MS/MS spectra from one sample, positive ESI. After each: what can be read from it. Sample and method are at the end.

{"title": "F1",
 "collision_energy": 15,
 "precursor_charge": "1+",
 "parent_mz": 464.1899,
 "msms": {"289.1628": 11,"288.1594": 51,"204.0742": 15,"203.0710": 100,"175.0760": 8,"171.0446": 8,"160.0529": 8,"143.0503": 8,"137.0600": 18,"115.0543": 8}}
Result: Ion C23H30NO9+, likely [M+H]+ of C23H29NO9; structure open. Estimated probability 0.95. Elutes at 5.9 min.
Possible structures for C23H29NO9 [M+H]+ (probability): 0.21 COc1cc(C=CC=CC(=O)N2CCCCC2)ccc1OC1OC(C(=O)O)C(O)C(O)C1O (in silico); 0.03 COc1ccc(C=CC=CC(=O)N2CCCCC2)cc1OC1OC(C(=O)O)C(O)C(O)C1O (in silico); 0.76 other
Peaks: 288.1594 = C17H22NO3+ loss of C6H8O6; 203.0710 = C12H11O3+; 175.0760 = C11H11O2+; 171.0446 = C11H7O2+; 143.0503 = C10H7O+; 137.0600 = C8H9O2+; 115.0543 = C9H7+

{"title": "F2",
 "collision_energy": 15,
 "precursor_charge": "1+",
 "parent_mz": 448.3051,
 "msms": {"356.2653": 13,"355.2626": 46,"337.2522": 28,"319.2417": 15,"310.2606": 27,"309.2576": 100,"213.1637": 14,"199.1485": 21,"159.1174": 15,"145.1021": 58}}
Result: The ion is C26H42NO5+. Likely class: Steroids and steroid derivatives. Estimated probability 1.00. Elutes at 7.2 min.
Peaks: 355.2626 = C24H35O2+ loss of C2H7NO3; 337.2522 = C24H33O+ loss of C2H9NO4; 319.2417 = C24H31+ loss of C2H11NO5; 309.2576 = C23H33+ loss of C3H9NO5; 213.1637 = C16H21+; 199.1485 = C15H19+; 159.1174 = C12H15+; 145.1021 = C11H13+

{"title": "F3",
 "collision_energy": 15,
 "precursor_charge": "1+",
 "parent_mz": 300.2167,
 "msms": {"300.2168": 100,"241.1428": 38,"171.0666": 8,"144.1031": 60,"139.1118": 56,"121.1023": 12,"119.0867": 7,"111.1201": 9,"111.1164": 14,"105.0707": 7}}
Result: The ion is C16H30NO4+. Estimated probability 1.00. Elutes at 6.1 min.
Peaks: 300.2168 = precursor; 241.1428 = C13H21O4+ loss of C3H9N; 171.0666 = C8H11O4+ loss of C8H19N; 144.1031 = C7H14NO2+ loss of C9H16O2; 139.1118 = C9H15O+ loss of C7H15NO3; 121.1023 = C9H13+ loss of C7H17NO4; 119.0867 = C9H11+ loss of C7H19NO4; 111.1164 = C8H15+ loss of C8H15NO4; 105.0707 = C8H9+ loss of C8H21NO4

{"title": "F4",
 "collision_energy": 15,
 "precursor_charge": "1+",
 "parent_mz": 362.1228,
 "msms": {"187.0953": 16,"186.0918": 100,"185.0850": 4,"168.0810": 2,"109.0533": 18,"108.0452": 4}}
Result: Ion C18H20NO7+, likely [M+H]+ of C18H19NO7; structure open. Estimated probability 0.98. Elutes at 5.7 min.
Possible structures for C18H19NO7 [M+H]+ (probability): 0.19 O=C(O)C1OC(Oc2ccc(Nc3ccccc3)cc2)C(O)C(O)C1O (in silico); 0.81 other
Peaks: 186.0918 = C12H12NO+ loss of C6H8O6

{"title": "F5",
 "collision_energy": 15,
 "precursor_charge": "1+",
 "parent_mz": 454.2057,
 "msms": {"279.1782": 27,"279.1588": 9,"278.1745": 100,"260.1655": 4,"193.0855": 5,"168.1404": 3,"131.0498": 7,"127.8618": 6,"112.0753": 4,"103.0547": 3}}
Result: Ion C22H32NO9+, likely [M+H]+ of C22H31NO9; structure open. Likely class: Organooxygen compounds. Estimated probability 0.94. Elutes at 5.8 min.
Possible structures for C22H31NO9 [M+H]+ (probability): 0.08 O=C(O)C1OC(Oc2cc(CCCCC(=O)N3CCCCC3)ccc2O)C(O)C(O)C1O (in silico); 0.08 O=C(O)C1OC(Oc2ccc(CCCCC(=O)N3CCCCC3)cc2O)C(O)C(O)C1O (in silico); 0.84 other
Peaks: 279.1588 = C16H23O4+ loss of C6H9NO5; 278.1745 = C16H24NO3+ loss of C6H8O6; 193.0855 = C11H13O3+; 131.0498 = C9H7O+

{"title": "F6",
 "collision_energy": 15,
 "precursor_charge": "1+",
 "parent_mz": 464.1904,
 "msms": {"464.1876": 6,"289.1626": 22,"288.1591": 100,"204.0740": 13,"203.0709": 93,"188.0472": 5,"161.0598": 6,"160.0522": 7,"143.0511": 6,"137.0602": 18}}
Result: Ion C23H30NO9+, likely [M+H]+ of C23H29NO9; structure open. Estimated probability 0.95. Elutes at 6.2 min.
Possible structures for C23H29NO9 [M+H]+ (probability): 0.21 COc1cc(C=CC=CC(=O)N2CCCCC2)ccc1OC1OC(C(=O)O)C(O)C(O)C1O (in silico); 0.03 COc1ccc(C=CC=CC(=O)N2CCCCC2)cc1OC1OC(C(=O)O)C(O)C(O)C1O (in silico); 0.76 other
Peaks: 464.1876 = precursor; 288.1591 = C17H22NO3+ loss of C6H8O6; 203.0709 = C12H11O3+; 161.0598 = C10H9O2+; 137.0602 = C8H9O2+

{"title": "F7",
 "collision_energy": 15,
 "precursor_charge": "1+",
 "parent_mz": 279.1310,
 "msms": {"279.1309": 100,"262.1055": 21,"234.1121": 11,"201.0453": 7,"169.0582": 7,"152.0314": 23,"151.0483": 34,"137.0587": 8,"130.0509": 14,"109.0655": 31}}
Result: Ion C12H20N2NaO4+, likely [M+Na]+ of C12H20N2O4; structure open. Estimated probability 0.92. Elutes at 2.9 min.
Possible structures for C12H20N2O4 [M+Na]+ (probability): 0.13 C=CCCCCC(=O)NC(CCC(N)=O)C(=O)O (in silico); 0.05 N(2)-[(2E)-3-methylhex-2-enoyl]-glutamine, CCCC(C)=CC(=O)NC(CCC(N)=O)C(=O)O; 0.82 other
Peaks: 279.1309 = precursor; 262.1055 = C12H17NNaO4+ loss of NH3; 234.1121 = C11H17NNaO3+ loss of CH3NO; 169.0582 = C5H10N2NaO3+ loss of C7H10O; 152.0314 = C5H7NNaO3+ loss of C7H13NO; 151.0483 = C5H8N2NaO2+ loss of C7H12O2; 130.0509 = C5H8NO3+ loss of C7H12NNaO; 109.0655 = C7H9O+ loss of C5H11N2NaO3

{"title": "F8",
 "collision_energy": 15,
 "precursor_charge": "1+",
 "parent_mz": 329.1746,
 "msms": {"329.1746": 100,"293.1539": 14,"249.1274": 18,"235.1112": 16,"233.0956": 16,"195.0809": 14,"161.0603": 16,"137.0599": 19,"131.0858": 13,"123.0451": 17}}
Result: The ion is C20H25O4+. Estimated probability 0.99. Elutes at 6.0 min.
Peaks: 329.1746 = precursor; 293.1539 = C20H21O2+ loss of 2 H2O; 249.1274 = C18H17O+ loss of C2H8O3; 235.1112 = C17H15O+ loss of C3H10O3; 233.0956 = C17H13O+ loss of C3H12O3; 195.0809 = C14H11O+ loss of C6H14O3; 161.0603 = C10H9O2+ loss of C10H16O2; 137.0599 = C8H9O2+ loss of C12H16O2; 131.0858 = C10H11+ loss of C10H14O4; 123.0451 = C7H7O2+

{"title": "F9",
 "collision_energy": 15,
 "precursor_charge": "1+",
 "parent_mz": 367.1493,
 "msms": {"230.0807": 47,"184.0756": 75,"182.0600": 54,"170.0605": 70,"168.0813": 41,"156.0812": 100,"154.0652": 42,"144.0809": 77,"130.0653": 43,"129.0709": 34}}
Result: Tentative: 1-beta-D-Glucopyranosyl-L-tryptophan (C17H22N2O7, [M+H]+), NC(Cc1cn(C2OC(CO)C(O)C(O)C2O)c2ccccc12)C(=O)O, or a close isomer. Elutes at 1.7 min.
Peaks: 230.0807 = C13H12NO3+ loss of C4H11NO4; 184.0756 = C12H10NO+ loss of C5H13NO6; 182.0600 = C12H8NO+ loss of C5H15NO6; 170.0605 = C11H8NO+ loss of C6H15NO6; 168.0813 = C12H10N+ loss of C5H13NO7; 156.0812 = C11H10N+; 144.0809 = C10H10N+; 130.0653 = C9H8N+; 129.0709 = C10H9+

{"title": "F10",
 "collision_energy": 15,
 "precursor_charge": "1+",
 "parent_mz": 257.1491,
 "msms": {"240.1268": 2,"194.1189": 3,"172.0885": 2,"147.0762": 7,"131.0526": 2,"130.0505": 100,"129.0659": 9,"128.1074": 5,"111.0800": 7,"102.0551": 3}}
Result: Ion C12H21N2O4+, likely [M+H]+ of C12H20N2O4; structure open. Estimated probability 0.93. Elutes at 2.9 min.
Possible structures for C12H20N2O4 [M+H]+ (probability): 0.08 C=CCCCCC(=O)NC(CCC(N)=O)C(=O)O (in silico); 0.03 N(2)-[(2E)-3-methylhex-2-enoyl]-glutamine, CCCC(C)=CC(=O)NC(CCC(N)=O)C(=O)O; 0.89 other
Peaks: 147.0762 = C5H11N2O3+ loss of C7H10O; 130.0505 = C5H8NO3+ loss of C7H13NO; 129.0659 = C5H9N2O2+ loss of C7H12O2; 128.1074 = C7H14NO+ loss of C5H7NO3; 111.0800 = C7H11O+ loss of C5H10N2O3

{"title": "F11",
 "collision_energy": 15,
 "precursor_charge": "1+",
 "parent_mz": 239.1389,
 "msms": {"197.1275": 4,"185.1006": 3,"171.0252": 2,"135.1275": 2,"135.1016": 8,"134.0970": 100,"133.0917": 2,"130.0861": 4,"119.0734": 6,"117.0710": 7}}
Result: Ion C12H19N2O3+, likely [M+H]+ of C12H18N2O3; structure open. Estimated probability 0.93. Elutes at 4.2 min.
Possible structures for C12H18N2O3 [M+H]+ (probability): 0.21 CC(=O)NC(CCCCn1cccc1)C(=O)O (in silico); 0.79 other
Peaks: 134.0970 = C9H12N+ loss of C3H7NO3; 117.0710 = C9H9+ loss of C3H10N2O3

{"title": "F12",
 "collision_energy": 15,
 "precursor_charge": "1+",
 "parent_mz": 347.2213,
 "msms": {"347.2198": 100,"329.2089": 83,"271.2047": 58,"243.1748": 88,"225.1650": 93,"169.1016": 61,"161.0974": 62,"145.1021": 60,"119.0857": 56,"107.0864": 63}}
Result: The ion is C21H31O4+. Estimated probability 1.00. Elutes at 6.1 min.
Peaks: 347.2198 = precursor; 329.2089 = C21H29O3+ loss of H2O; 271.2047 = C19H27O+ loss of C2H4O3; 243.1748 = C17H23O+ loss of C4H8O3; 225.1650 = C17H21+ loss of C4H10O4; 169.1016 = C13H13+ loss of C8H18O4; 161.0974 = C11H13O+ loss of C10H18O3; 145.1021 = C11H13+; 119.0857 = C9H11+; 107.0864 = C8H11+

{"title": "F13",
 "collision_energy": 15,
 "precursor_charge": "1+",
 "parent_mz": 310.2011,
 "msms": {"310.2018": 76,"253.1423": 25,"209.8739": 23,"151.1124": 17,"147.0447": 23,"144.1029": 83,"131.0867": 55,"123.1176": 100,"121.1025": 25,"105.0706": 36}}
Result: The ion is C17H28NO4+. Estimated probability 0.99. Elutes at 6.0 min.
Peaks: 310.2018 = precursor; 253.1423 = C14H21O4+ loss of C3H7N; 151.1124 = C10H15O+ loss of C7H13NO3; 147.0447 = C9H7O2+ loss of C8H21NO2; 144.1029 = C7H14NO2+ loss of C10H14O2; 131.0867 = C10H11+ loss of C7H17NO4; 123.1176 = C9H15+ loss of C8H13NO4; 121.1025 = C9H13+ loss of C8H15NO4; 105.0706 = C8H9+

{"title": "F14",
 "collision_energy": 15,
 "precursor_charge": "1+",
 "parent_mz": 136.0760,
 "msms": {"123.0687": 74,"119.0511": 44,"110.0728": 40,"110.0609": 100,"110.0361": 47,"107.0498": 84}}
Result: The ion is C8H10NO+. May be an in-source fragment. Estimated probability 0.93. Elutes at 1.1 min.
Peaks: 110.0609 = C6H8NO+ loss of C2H2; 107.0498 = C7H7O+ loss of CH3N

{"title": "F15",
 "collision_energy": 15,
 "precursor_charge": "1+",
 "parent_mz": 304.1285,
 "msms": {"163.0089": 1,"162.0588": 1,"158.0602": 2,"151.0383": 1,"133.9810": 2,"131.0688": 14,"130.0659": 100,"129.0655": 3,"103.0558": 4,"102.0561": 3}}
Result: Ion C15H18N3O4+, likely [M+H]+ of C15H17N3O4; structure open. Likely class: Carboxylic acids and derivatives. Estimated probability 0.97. Elutes at 2.5 min.
Possible structures for C15H17N3O4 [M+H]+ (probability): 0.21 indol-3-ylacetylglutamine, NC(=O)CCC(NC(=O)Cc1c[nH]c2ccccc12)C(=O)O; 0.03 NC(=O)C(CCC(=O)O)NC(=O)Cc1c[nH]c2ccccc12 (in silico); 0.76 other
Peaks: 130.0659 = C9H8N+ loss of C6H10N2O4

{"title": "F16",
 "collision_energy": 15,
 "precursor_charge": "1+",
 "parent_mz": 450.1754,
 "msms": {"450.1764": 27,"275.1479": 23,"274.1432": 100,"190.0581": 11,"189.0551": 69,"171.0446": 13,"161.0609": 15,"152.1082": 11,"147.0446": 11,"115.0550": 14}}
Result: Ion C22H28NO9+, likely [M+H]+ of C22H27NO9; structure open. Likely class: Organooxygen compounds. Estimated probability 0.99. Elutes at 5.1 min.
Possible structures for C22H27NO9 [M+H]+ (probability): 0.17 O=C(O)C1OC(Oc2cc(C=CC=CC(=O)N3CCCCC3)ccc2O)C(O)C(O)C1O; 0.06 O=C(O)C1OC(Oc2ccc(C=CC=CC(=O)N3CCCCC3)cc2O)C(O)C(O)C1O (in silico); 0.77 other
Peaks: 450.1764 = precursor; 274.1432 = C16H20NO3+ loss of C6H8O6; 189.0551 = C11H9O3+; 171.0446 = C11H7O2+; 161.0609 = C10H9O2+; 152.1082 = C9H14NO+; 147.0446 = C9H7O2+; 115.0550 = C9H7+

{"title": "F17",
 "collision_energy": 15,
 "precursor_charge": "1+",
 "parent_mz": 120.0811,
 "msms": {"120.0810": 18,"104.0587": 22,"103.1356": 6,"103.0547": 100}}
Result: The ion is C8H10N+. Estimated probability 0.94. Elutes at 1.5 min.
Peaks: 120.0810 = precursor; 103.0547 = C8H7+ loss of NH3

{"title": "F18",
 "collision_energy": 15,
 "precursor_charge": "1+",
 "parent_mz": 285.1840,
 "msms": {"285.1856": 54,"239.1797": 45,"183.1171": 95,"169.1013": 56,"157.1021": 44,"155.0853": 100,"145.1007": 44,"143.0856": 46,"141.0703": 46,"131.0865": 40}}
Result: The ion is C19H25O2+. Estimated probability 1.00. Elutes at 4.7 min.
Peaks: 285.1856 = precursor; 239.1797 = C18H23+ loss of CH2O2; 183.1171 = C14H15+ loss of C5H10O2; 169.1013 = C13H13+ loss of C6H12O2; 157.1021 = C12H13+ loss of C7H12O2; 155.0853 = C12H11+ loss of C7H14O2; 145.1007 = C11H13+ loss of C8H12O2; 143.0856 = C11H11+ loss of C8H14O2; 141.0703 = C11H9+ loss of C8H16O2; 131.0865 = C10H11+ loss of C9H14O2

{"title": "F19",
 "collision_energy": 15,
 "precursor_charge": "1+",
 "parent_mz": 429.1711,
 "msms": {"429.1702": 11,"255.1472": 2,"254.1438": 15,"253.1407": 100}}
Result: The ion is C18H30NaO10+. Estimated probability 0.98. Elutes at 4.4 min.
Peaks: 429.1702 = precursor; 253.1407 = C12H22NaO4+ loss of C6H8O6

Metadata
Instrument: Waters SYNAPT G2-S
